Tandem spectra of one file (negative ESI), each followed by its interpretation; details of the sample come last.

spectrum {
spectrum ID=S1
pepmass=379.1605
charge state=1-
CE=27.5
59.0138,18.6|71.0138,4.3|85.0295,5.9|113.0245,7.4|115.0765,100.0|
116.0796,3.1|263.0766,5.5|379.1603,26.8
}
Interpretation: Composition C16H27O10-; not identified further.
Peak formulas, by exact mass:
59.0138 C2H3O2-
71.0138 C3H3O2-
85.0295 C4H5O2-
113.0245 C5H5O3-
115.0765 C6H11O2-
263.0766 C10H15O8-
379.1603 C16H27O10- precursor

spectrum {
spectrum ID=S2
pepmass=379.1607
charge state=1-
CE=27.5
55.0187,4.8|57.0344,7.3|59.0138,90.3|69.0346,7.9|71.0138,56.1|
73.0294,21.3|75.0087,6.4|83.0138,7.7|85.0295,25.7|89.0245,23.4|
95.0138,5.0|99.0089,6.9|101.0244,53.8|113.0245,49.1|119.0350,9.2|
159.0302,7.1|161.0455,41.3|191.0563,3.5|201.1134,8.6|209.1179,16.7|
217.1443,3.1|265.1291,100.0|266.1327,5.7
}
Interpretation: Composition C16H27O10-; not identified further.
Peak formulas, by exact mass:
55.0187 C3H3O-
57.0344 C3H5O-
59.0138 C2H3O2-
69.0346 C4H5O-
71.0138 C3H3O2-
73.0294 C3H5O2-
75.0087 C2H3O3-
83.0138 C4H3O2-
85.0295 C4H5O2-
89.0245 C3H5O3-
95.0138 C5H3O2-
99.0089 C4H3O3-
101.0244 C4H5O3-
113.0245 C5H5O3-
119.0350 C4H7O4-
159.0302 C6H7O5-
161.0455 C6H9O5-
201.1134 C10H17O4-
209.1179 C12H17O3-
265.1291 C11H21O7-

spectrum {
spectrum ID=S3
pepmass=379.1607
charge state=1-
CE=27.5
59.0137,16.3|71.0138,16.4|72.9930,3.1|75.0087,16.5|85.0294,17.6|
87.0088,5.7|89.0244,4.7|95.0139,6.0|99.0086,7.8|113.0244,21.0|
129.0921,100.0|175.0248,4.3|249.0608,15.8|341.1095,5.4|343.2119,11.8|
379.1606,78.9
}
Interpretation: Composition C16H27O10-; not identified further. Class: Fatty Acyls.
Peak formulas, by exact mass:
59.0137 C2H3O2-
71.0138 C3H3O2-
75.0087 C2H3O3-
85.0294 C4H5O2-
87.0088 C3H3O3-
89.0244 C3H5O3-
95.0139 C5H3O2-
99.0086 C4H3O3-
113.0244 C5H5O3-
129.0921 C7H13O2-
175.0248 C6H7O6-
249.0608 C9H13O8-
379.1606 C16H27O10- precursor

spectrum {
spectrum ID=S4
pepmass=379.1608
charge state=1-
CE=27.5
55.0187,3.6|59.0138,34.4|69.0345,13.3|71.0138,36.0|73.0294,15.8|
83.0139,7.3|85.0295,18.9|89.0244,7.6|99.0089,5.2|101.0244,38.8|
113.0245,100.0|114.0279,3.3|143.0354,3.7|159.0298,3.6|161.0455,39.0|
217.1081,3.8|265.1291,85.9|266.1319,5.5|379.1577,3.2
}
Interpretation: Composition C16H27O10-; not identified further.
Peak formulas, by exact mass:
59.0138 C2H3O2-
69.0345 C4H5O-
71.0138 C3H3O2-
73.0294 C3H5O2-
83.0139 C4H3O2-
85.0295 C4H5O2-
89.0244 C3H5O3-
99.0089 C4H3O3-
101.0244 C4H5O3-
113.0245 C5H5O3-
161.0455 C6H9O5-
265.1291 C11H21O7-
379.1577 C16H27O10- precursor

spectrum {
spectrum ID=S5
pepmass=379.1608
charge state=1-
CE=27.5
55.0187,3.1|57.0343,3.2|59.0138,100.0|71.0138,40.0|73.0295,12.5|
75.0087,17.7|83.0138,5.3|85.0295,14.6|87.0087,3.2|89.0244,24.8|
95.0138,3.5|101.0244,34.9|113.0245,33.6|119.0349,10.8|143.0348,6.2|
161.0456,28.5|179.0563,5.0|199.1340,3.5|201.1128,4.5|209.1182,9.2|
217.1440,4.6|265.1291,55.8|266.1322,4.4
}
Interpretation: Composition C16H27O10-; not identified further.
Peak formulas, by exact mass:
59.0138 C2H3O2-
71.0138 C3H3O2-
73.0295 C3H5O2-
75.0087 C2H3O3-
83.0138 C4H3O2-
85.0295 C4H5O2-
89.0244 C3H5O3-
101.0244 C4H5O3-
113.0245 C5H5O3-
119.0349 C4H7O4-
143.0348 C6H7O4-
161.0456 C6H9O5-
179.0563 C6H11O6-
201.1128 C10H17O4-
209.1182 C12H17O3-
217.1440 C11H21O4-
265.1291 C11H21O7-

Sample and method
Study organism: Stemona japonica
MS platform: Q Exactive
Data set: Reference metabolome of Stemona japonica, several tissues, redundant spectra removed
